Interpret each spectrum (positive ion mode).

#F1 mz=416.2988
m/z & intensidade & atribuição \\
60.0812 & 0.327 & C3H10N+ \\
81.0699 & 0.193 & C6H9+ \\
85.0284 & 1.000 & C4H5O2+ \\
93.0698 & 0.110 & C7H9+ \\
95.0854 & 0.182 & C7H11+ \\
107.0854 & 0.146 & C8H11+ \\
109.1011 & 0.149 & C8H13+ \\
121.1010 & 0.105 & C9H13+ \\
123.1167 & 0.114 & C9H15+ \\
125.0960 & 0.136 & C8H13O+ \\
135.1167 & 0.106 & C10H15+ \\
143.1066 & 0.108 & C8H15O2+ \\
144.1019 & 0.114 & C7H14NO2+ \\
149.1325 & 0.213 & C11H17+ \\
173.1326 & 0.114 & C13H17+ \\
201.1271 & 0.104 & C14H17O+ \\
219.1379 & 0.140 & C14H19O2+ loss of C8H23NO4 \\
239.1641 & 0.103 & C14H23O3+ loss of C8H19NO3 \\
Identity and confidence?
Fragments are those of a acylcarnitine. Mass fits CAR 15:1;O2, C22H41NO6, as [M+H]+. Elutes at 3.6 min.

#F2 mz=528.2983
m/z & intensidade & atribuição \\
83.0491 & 0.050 & C5H7O+ \\
100.0756 & 0.097 & C5H10NO+ \\
121.0646 & 0.055 & C8H9O+ \\
128.0706 & 0.056 & C6H10NO2+ \\
156.1019 & 0.078 & C8H14NO2+ \\
161.1324 & 0.455 & C12H17+ \\
255.2104 & 0.303 & C19H27+ \\
273.2200 & 0.079 & C19H29O+ \\
353.1779 & 0.377 & C19H29O4S+ loss of C8H17NO3 \\
354.1817 & 0.048 &  \\
412.3207 & 0.776 &  \\
413.3234 & 0.121 &  \\
430.3313 & 0.418 & C27H44NO3+ loss of H2O4S \\
431.3344 & 0.062 &  \\
463.2504 & 0.058 & C26H39O5S+ loss of CH7NO2 \\
510.2881 & 1.000 & C27H44NO6S+ loss of H2O \\
511.2908 & 0.158 &  \\
528.2986 & 0.401 & C27H46NO7S+ precursor \\
What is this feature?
Ion C27H46NO7S+, likely [M+H]+ of C27H45NO7S; structure open. Likely class: Steroids and steroid derivatives. (p = 0.95). Elutes at 3.6 min.

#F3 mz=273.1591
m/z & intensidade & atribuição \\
61.0401 & 0.062 &  \\
67.0546 & 0.031 &  \\
81.0700 & 0.030 &  \\
84.0809 & 0.853 & C5H10N+ loss of C11H11NO2 \\
85.0648 & 0.033 &  \\
86.0965 & 0.029 &  \\
95.0857 & 0.042 & C7H11+ loss of C9H10N2O2 \\
109.1012 & 0.038 &  \\
130.0499 & 0.113 &  \\
130.0862 & 0.214 & C6H12NO2+ loss of C10H9N \\
144.0808 & 0.493 & C10H10N+ loss of C6H11NO2 \\
149.1326 & 0.033 &  \\
156.0809 & 0.034 &  \\
210.1278 & 1.000 & C15H16N+ loss of CH5NO2 \\
211.1312 & 0.089 &  \\
219.1377 & 0.031 &  \\
228.1385 & 0.177 & C15H18NO+ loss of CH3NO \\
273.1594 & 0.842 & C16H21N2O2+ precursor \\
Which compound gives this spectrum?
Ion C16H21N2O2+, likely [M+H]+ of C16H20N2O2; structure open. Likely class: Carboxylic acids and derivatives. (p = 0.92). Elutes at 3.7 min.

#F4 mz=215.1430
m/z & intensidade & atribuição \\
69.0701 & 0.049 & C5H9+ loss of C10H10O \\
72.0810 & 0.103 &  \\
81.0700 & 0.034 &  \\
86.0965 & 0.038 &  \\
90.0550 & 0.025 &  \\
91.0540 & 0.032 &  \\
95.0853 & 0.028 &  \\
97.0647 & 0.031 &  \\
107.0854 & 0.034 &  \\
109.1010 & 0.050 & C8H13+ loss of C7H6O \\
119.0854 & 1.000 & C9H11+ loss of C6H8O \\
120.0889 & 0.047 &  \\
132.1015 & 0.025 &  \\
133.1011 & 0.082 & C10H13+ loss of C5H6O \\
151.1117 & 0.102 & C10H15O+ loss of C5H4 \\
161.1321 & 0.022 &  \\
169.1218 & 0.023 &  \\
215.1434 & 0.148 & C15H19O+ precursor \\
Annotation?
The ion is C15H19O+. (p = 1.00). Elutes at 3.8 min.

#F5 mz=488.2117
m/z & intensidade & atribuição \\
61.0400 & 0.021 &  \\
69.0701 & 0.422 & C5H9+ \\
109.1010 & 0.075 & C8H13+ \\
110.1043 & 0.035 &  \\
111.1167 & 0.311 & C8H15+ \\
127.1116 & 0.213 & C8H15O+ \\
128.1149 & 0.119 &  \\
129.1272 & 0.425 & C8H17O+ \\
149.0232 & 1.000 & C8H5O3+ \\
150.0266 & 0.039 &  \\
167.0337 & 0.450 & C8H7O4+ \\
277.1428 & 0.037 &  \\
447.3455 & 0.027 &  \\
Annotation?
Ion C22H34NO11+, likely [M+NH4]+ of C22H30O11; structure open. (p = 0.98). Elutes at 3.8 min.

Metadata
Organism: Homo sapiens
Acquired on: Q Exactive
Study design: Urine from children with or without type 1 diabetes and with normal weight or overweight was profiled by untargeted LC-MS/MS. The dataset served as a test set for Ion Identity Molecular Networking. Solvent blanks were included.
Method: C18 RP-UHPLC, positive mode, Q Exactive
Material: urine
Clinical group: type 1 diabetes, overweight
Dataset: IIN - Seed Urine Data
Tags: Urine, Diabetes, Human
